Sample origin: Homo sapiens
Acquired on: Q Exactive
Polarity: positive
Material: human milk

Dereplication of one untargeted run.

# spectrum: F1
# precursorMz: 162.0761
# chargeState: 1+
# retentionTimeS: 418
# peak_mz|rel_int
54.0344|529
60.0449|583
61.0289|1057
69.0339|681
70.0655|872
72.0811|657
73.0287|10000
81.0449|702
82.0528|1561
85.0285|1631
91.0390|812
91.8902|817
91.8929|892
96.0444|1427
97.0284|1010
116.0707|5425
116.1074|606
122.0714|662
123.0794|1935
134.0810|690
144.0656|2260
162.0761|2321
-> Ion formula C6H12NO4+; adduct and structure open.
Peaks:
- 162.0761 = precursor
- 144.0656 = C6H10NO3+
- 134.0810 = C5H12NO3+
- 116.0707 = C5H10NO2+
- 97.0284 = C5H5O2+
- 96.0444 = C5H6NO+
- 91.0390 = C3H7O3+
- 85.0285 = C4H5O2+
- 73.0287 = C3H5O2+
- 72.0811 = C4H10N+
- 70.0655 = C4H8N+
- 69.0339 = C4H5O+
- 61.0289 = C2H5O2+
- 60.0449 = C2H6NO+
- 54.0344 = C3H4N+

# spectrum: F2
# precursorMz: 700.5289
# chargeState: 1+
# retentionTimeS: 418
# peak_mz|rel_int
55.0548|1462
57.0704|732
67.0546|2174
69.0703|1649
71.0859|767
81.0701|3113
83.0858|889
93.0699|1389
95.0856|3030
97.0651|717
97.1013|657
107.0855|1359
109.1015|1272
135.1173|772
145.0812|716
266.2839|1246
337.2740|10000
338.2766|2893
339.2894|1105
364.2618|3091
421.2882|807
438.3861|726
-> Ion formula C39H75NO7P+; adduct and structure open.
Peaks:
- 364.2618 = C18H39NO4P+
- 339.2894 = C21H39O3+
- 337.2740 = C21H37O3+
- 266.2839 = C18H36N+
- 135.1173 = C10H15+
- 109.1015 = C8H13+
- 107.0855 = C8H11+
- 97.1013 = C7H13+
- 97.0651 = C6H9O+
- 95.0856 = C7H11+
- 93.0699 = C7H9+
- 83.0858 = C6H11+
- 81.0701 = C6H9+
- 71.0859 = C5H11+
- 69.0703 = C5H9+
- 67.0546 = C5H7+
- 57.0704 = C4H9+
- 55.0548 = C4H7+

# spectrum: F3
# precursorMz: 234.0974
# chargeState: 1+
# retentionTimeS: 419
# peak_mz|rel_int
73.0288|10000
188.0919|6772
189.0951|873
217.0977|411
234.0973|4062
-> Ion formula C9H16NO6+; adduct and structure open.
Structure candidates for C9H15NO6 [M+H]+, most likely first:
- 2-[bis(2-formyloxyethyl)amino]ethyl formate, O=COCCN(CCOC=O)CCOC=O 0.42
- 3-[bis(2-formyloxyethyl)amino]propanoic acid, O=COCCN(CCOC=O)CCC(=O)O 0.05
- 3-[bis(2-carboxyethyl)amino]propanoic acid, O=C(O)CCN(CCC(=O)O)CCC(=O)O 0.04
- something else 0.49
Peaks:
- 234.0973 = precursor
- 188.0919 = C8H14NO4+
- 73.0288 = C3H5O2+

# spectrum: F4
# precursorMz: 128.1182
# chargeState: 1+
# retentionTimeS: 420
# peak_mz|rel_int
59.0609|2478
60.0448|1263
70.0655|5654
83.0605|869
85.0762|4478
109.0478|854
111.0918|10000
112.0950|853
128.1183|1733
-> Ion formula C6H14N3+; adduct and structure open.
Structure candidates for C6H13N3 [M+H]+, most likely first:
- 2-(2-methyl-4,5-dihydroimidazol-1-yl)ethanamine, CC1=NCCN1CCN 0.10
- something else 0.90
Peaks:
- 128.1183 = precursor
- 111.0918 = C6H11N2+
- 85.0762 = C4H9N2+
- 83.0605 = C4H7N2+
- 70.0655 = C4H8N+
- 59.0609 = C2H7N2+

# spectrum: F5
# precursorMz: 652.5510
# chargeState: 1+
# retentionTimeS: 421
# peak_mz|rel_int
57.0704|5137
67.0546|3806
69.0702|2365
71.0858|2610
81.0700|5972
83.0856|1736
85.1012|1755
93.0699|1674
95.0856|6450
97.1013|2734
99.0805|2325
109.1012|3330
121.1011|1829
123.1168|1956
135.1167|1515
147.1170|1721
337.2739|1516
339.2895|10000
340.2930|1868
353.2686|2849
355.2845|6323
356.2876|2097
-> [M+NH4]+ of TG 36:2, C39H70O6 (rule-based lipid annotation). Sum composition; the individual chains are not resolved.
Peaks:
- 355.2845 = C21H39O4+
- 353.2686 = C21H37O4+
- 339.2895 = C21H39O3+
- 337.2739 = C21H37O3+
- 147.1170 = C11H15+
- 135.1167 = C10H15+
- 123.1168 = C9H15+
- 121.1011 = C9H13+
- 109.1012 = C8H13+
- 99.0805 = C6H11O+
- 97.1013 = C7H13+
- 95.0856 = C7H11+
- 93.0699 = C7H9+
- 85.1012 = C6H13+
- 83.0856 = C6H11+
- 81.0700 = C6H9+
- 71.0858 = C5H11+
- 69.0702 = C5H9+
- 67.0546 = C5H7+
- 57.0704 = C4H9+

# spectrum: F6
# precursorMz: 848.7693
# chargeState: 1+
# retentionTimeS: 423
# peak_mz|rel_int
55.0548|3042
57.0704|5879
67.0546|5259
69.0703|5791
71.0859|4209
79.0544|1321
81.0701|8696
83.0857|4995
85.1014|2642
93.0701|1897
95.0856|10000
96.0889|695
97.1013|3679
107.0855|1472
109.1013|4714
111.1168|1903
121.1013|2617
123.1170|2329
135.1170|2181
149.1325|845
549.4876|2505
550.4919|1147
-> [M+NH4]+ of TG 50:2, C53H98O6 (rule-based lipid annotation). Sum composition; the individual chains are not resolved.
Peaks:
- 549.4876 = C35H65O4+
- 149.1325 = C11H17+
- 135.1170 = C10H15+
- 123.1170 = C9H15+
- 121.1013 = C9H13+
- 111.1168 = C8H15+
- 109.1013 = C8H13+
- 107.0855 = C8H11+
- 97.1013 = C7H13+
- 95.0856 = C7H11+
- 93.0701 = C7H9+
- 85.1014 = C6H13+
- 83.0857 = C6H11+
- 81.0701 = C6H9+
- 79.0544 = C6H7+
- 71.0859 = C5H11+
- 69.0703 = C5H9+
- 67.0546 = C5H7+
- 57.0704 = C4H9+
- 55.0548 = C4H7+

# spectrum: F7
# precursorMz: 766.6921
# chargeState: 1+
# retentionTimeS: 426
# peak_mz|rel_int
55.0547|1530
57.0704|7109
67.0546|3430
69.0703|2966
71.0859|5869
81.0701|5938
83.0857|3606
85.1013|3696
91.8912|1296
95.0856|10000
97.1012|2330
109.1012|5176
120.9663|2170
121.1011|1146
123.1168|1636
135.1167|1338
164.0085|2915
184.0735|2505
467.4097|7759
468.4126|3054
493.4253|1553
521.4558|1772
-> [M+NH4]+ of TG 44:1, C47H88O6 (rule-based lipid annotation).
Peaks:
- 521.4558 = C33H61O4+
- 493.4253 = C31H57O4+
- 467.4097 = C29H55O4+
- 135.1167 = C10H15+
- 123.1168 = C9H15+
- 121.1011 = C9H13+
- 109.1012 = C8H13+
- 97.1012 = C7H13+
- 95.0856 = C7H11+
- 85.1013 = C6H13+
- 83.0857 = C6H11+
- 81.0701 = C6H9+
- 71.0859 = C5H11+
- 69.0703 = C5H9+
- 67.0546 = C5H7+
- 57.0704 = C4H9+
- 55.0547 = C4H7+

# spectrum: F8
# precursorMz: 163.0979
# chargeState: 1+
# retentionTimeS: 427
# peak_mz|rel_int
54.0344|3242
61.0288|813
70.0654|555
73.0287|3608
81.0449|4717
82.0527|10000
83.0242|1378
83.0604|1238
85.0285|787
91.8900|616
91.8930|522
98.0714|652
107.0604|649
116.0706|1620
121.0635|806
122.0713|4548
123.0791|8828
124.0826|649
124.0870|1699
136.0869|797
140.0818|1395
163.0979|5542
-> Ion formula C8H11N4+; adduct and structure open.
Peaks:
- 163.0979 = precursor
- 136.0869 = C7H10N3+
- 124.0870 = C6H10N3+
- 123.0791 = C6H9N3+•
- 122.0713 = C6H8N3+
- 107.0604 = C6H7N2+
- 98.0714 = C4H8N3+
- 83.0604 = C4H7N2+
- 81.0449 = C4H5N2+
- 70.0654 = C4H8N+
- 54.0344 = C3H4N+

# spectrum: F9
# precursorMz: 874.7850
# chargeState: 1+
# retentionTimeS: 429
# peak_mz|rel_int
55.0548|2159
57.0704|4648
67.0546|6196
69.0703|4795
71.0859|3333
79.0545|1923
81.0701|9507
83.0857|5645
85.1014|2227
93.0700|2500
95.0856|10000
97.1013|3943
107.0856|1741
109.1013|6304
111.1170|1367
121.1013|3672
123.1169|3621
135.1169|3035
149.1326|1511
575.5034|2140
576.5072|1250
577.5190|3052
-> [M+NH4]+ of TG 52:3, C55H100O6 (rule-based lipid annotation).
Peaks:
- 577.5190 = C37H69O4+
- 575.5034 = C37H67O4+
- 149.1326 = C11H17+
- 135.1169 = C10H15+
- 123.1169 = C9H15+
- 121.1013 = C9H13+
- 111.1170 = C8H15+
- 109.1013 = C8H13+
- 107.0856 = C8H11+
- 97.1013 = C7H13+
- 95.0856 = C7H11+
- 93.0700 = C7H9+
- 85.1014 = C6H13+
- 83.0857 = C6H11+
- 81.0701 = C6H9+
- 79.0545 = C6H7+
- 71.0859 = C5H11+
- 69.0703 = C5H9+
- 67.0546 = C5H7+
- 57.0704 = C4H9+
- 55.0548 = C4H7+

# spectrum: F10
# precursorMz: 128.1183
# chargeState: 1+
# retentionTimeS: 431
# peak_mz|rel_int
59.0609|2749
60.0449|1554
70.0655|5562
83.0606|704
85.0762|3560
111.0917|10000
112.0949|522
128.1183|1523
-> Ion formula C6H14N3+; adduct and structure open.
Structure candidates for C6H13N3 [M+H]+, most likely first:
- 2-(2-methyl-4,5-dihydroimidazol-1-yl)ethanamine, CC1=NCCN1CCN 0.10
- something else 0.90
Peaks:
- 128.1183 = precursor
- 111.0917 = C6H11N2+
- 85.0762 = C4H9N2+
- 83.0606 = C4H7N2+
- 70.0655 = C4H8N+
- 59.0609 = C2H7N2+

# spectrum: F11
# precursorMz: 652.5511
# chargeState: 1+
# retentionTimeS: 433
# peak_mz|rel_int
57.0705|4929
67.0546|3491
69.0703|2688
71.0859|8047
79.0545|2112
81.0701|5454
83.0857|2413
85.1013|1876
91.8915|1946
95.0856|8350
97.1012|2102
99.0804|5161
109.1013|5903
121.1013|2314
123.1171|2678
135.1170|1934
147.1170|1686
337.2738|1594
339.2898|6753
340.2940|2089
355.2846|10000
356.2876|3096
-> triacylglycerol; TG 36:2; C39H70O6; [M+NH4]+.
Peaks:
- 355.2846 = C21H39O4+
- 339.2898 = C21H39O3+
- 337.2738 = C21H37O3+
- 147.1170 = C11H15+
- 135.1170 = C10H15+
- 123.1171 = C9H15+
- 121.1013 = C9H13+
- 109.1013 = C8H13+
- 99.0804 = C6H11O+
- 97.1012 = C7H13+
- 95.0856 = C7H11+
- 85.1013 = C6H13+
- 83.0857 = C6H11+
- 81.0701 = C6H9+
- 79.0545 = C6H7+
- 71.0859 = C5H11+
- 69.0703 = C5H9+
- 67.0546 = C5H7+
- 57.0705 = C4H9+

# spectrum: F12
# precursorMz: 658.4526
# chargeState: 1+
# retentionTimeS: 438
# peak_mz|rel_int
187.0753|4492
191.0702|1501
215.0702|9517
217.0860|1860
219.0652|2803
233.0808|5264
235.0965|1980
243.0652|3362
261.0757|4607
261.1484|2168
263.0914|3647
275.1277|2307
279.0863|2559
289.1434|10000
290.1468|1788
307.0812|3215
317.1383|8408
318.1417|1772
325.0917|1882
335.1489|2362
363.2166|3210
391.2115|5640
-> No confident match or formula.

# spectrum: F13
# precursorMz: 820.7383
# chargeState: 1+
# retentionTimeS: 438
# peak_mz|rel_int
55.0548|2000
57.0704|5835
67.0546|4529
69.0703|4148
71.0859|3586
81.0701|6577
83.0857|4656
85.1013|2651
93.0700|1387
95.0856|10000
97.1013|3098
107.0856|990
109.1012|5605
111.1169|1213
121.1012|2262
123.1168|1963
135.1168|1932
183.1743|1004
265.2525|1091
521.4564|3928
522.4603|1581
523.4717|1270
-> [M+NH4]+ of TG 48:2, C51H94O6 (rule-based lipid annotation). Only the total of carbons and double bonds is known.
Peaks:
- 523.4717 = C33H63O4+
- 521.4564 = C33H61O4+
- 265.2525 = C18H33O+
- 183.1743 = C12H23O+
- 135.1168 = C10H15+
- 123.1168 = C9H15+
- 121.1012 = C9H13+
- 111.1169 = C8H15+
- 109.1012 = C8H13+
- 107.0856 = C8H11+
- 97.1013 = C7H13+
- 95.0856 = C7H11+
- 93.0700 = C7H9+
- 85.1013 = C6H13+
- 83.0857 = C6H11+
- 81.0701 = C6H9+
- 71.0859 = C5H11+
- 69.0703 = C5H9+
- 67.0546 = C5H7+
- 57.0704 = C4H9+
- 55.0548 = C4H7+

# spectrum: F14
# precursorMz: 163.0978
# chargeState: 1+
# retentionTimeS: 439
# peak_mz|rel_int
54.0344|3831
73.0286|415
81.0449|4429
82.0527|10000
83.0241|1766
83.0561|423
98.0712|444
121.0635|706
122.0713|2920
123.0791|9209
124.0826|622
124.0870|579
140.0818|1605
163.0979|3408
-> Ion formula C8H11N4+; adduct and structure open.
Peaks:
- 163.0979 = precursor
- 124.0870 = C6H10N3+
- 123.0791 = C6H9N3+•
- 122.0713 = C6H8N3+
- 98.0712 = C4H8N3+
- 81.0449 = C4H5N2+
- 54.0344 = C3H4N+

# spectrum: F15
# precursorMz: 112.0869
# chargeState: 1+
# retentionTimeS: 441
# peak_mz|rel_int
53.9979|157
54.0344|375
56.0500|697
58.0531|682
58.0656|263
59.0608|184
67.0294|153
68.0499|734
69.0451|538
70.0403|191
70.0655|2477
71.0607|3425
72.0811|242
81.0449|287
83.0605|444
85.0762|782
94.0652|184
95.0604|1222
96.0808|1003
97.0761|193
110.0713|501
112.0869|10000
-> Ion formula C5H10N3+; adduct and structure open.
Peaks:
- 112.0869 = precursor
- 95.0604 = C5H7N2+
- 85.0762 = C4H9N2+
- 83.0605 = C4H7N2+
- 81.0449 = C4H5N2+
- 72.0811 = C4H10N+
- 71.0607 = C3H7N2+
- 70.0655 = C4H8N+
- 69.0451 = C3H5N2+
- 68.0499 = C4H6N+
- 67.0294 = C3H3N2+
- 59.0608 = C2H7N2+
- 58.0656 = C3H8N+
- 56.0500 = C3H6N+
- 54.0344 = C3H4N+

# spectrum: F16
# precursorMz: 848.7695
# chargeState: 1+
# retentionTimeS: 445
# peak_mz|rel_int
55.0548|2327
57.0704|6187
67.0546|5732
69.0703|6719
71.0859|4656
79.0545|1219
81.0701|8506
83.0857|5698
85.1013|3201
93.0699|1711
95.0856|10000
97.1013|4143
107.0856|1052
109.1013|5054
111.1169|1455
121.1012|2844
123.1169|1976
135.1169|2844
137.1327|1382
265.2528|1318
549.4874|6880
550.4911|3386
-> Lipid: TG 50:2 (C53H98O6, [M+NH4]+).
Peaks:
- 549.4874 = C35H65O4+
- 265.2528 = C18H33O+
- 137.1327 = C10H17+
- 135.1169 = C10H15+
- 123.1169 = C9H15+
- 121.1012 = C9H13+
- 111.1169 = C8H15+
- 109.1013 = C8H13+
- 107.0856 = C8H11+
- 97.1013 = C7H13+
- 95.0856 = C7H11+
- 93.0699 = C7H9+
- 85.1013 = C6H13+
- 83.0857 = C6H11+
- 81.0701 = C6H9+
- 79.0545 = C6H7+
- 71.0859 = C5H11+
- 69.0703 = C5H9+
- 67.0546 = C5H7+
- 57.0704 = C4H9+
- 55.0548 = C4H7+

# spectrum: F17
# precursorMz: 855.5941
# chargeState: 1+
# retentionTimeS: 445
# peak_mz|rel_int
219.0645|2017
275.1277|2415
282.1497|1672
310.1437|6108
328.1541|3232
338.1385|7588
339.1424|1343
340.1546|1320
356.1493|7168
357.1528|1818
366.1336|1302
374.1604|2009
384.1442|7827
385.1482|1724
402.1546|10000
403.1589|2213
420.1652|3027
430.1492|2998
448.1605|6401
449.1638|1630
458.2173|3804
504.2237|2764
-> Not annotated.

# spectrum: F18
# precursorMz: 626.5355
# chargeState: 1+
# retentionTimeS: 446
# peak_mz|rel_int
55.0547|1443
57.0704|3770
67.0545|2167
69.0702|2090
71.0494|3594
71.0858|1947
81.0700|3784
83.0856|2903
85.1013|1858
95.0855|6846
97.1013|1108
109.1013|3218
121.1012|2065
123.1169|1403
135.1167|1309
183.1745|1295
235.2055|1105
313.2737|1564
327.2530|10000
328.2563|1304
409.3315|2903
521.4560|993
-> Likely formula C37H68O6 ([M+NH4]+, ion C37H72NO6+).
Peaks:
- 521.4560 = C33H61O4+
- 409.3315 = C25H45O4+
- 327.2530 = C19H35O4+
- 313.2737 = C19H37O3+
- 235.2055 = C16H27O+
- 183.1745 = C12H23O+
- 135.1167 = C10H15+
- 123.1169 = C9H15+
- 121.1012 = C9H13+
- 109.1013 = C8H13+
- 97.1013 = C7H13+
- 95.0855 = C7H11+
- 85.1013 = C6H13+
- 83.0856 = C6H11+
- 81.0700 = C6H9+
- 71.0858 = C5H11+
- 71.0494 = C4H7O+
- 69.0702 = C5H9+
- 67.0545 = C5H7+
- 57.0704 = C4H9+
- 55.0547 = C4H7+

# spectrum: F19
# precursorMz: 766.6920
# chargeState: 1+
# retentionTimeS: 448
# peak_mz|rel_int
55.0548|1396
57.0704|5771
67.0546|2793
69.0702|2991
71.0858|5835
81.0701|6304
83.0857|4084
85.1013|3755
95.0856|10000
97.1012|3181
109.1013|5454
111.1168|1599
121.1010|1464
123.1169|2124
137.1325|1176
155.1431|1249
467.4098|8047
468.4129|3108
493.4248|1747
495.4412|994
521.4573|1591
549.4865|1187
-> triacylglycerol; TG 44:1; C47H88O6; [M+NH4]+.
Peaks:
- 521.4573 = C33H61O4+
- 495.4412 = C31H59O4+
- 493.4248 = C31H57O4+
- 467.4098 = C29H55O4+
- 155.1431 = C10H19O+
- 137.1325 = C10H17+
- 123.1169 = C9H15+
- 121.1010 = C9H13+
- 111.1168 = C8H15+
- 109.1013 = C8H13+
- 97.1012 = C7H13+
- 95.0856 = C7H11+
- 85.1013 = C6H13+
- 83.0857 = C6H11+
- 81.0701 = C6H9+
- 71.0858 = C5H11+
- 69.0702 = C5H9+
- 67.0546 = C5H7+
- 57.0704 = C4H9+
- 55.0548 = C4H7+

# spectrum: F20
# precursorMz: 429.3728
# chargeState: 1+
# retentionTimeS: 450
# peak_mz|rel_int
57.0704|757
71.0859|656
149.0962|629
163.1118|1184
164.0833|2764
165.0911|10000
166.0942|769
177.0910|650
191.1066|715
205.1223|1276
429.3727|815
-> Ion formula C29H49O2+; adduct and structure open. Class: Prenol lipids.
Structure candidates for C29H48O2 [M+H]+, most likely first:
- Cc1c(C)c2c(c(C)c1O)CCC(C)(C=CCC(C)CCCC(C)CCCC(C)C)O2 0.26
- something else 0.74
Peaks:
- 429.3727 = precursor
- 205.1223 = C13H17O2+
- 191.1066 = C12H15O2+
- 177.0910 = C11H13O2+
- 165.0911 = C10H13O2+
- 164.0833 = C10H12O2+•
- 163.1118 = C11H15O+
- 149.0962 = C10H13O+
- 71.0859 = C5H11+
- 57.0704 = C4H9+
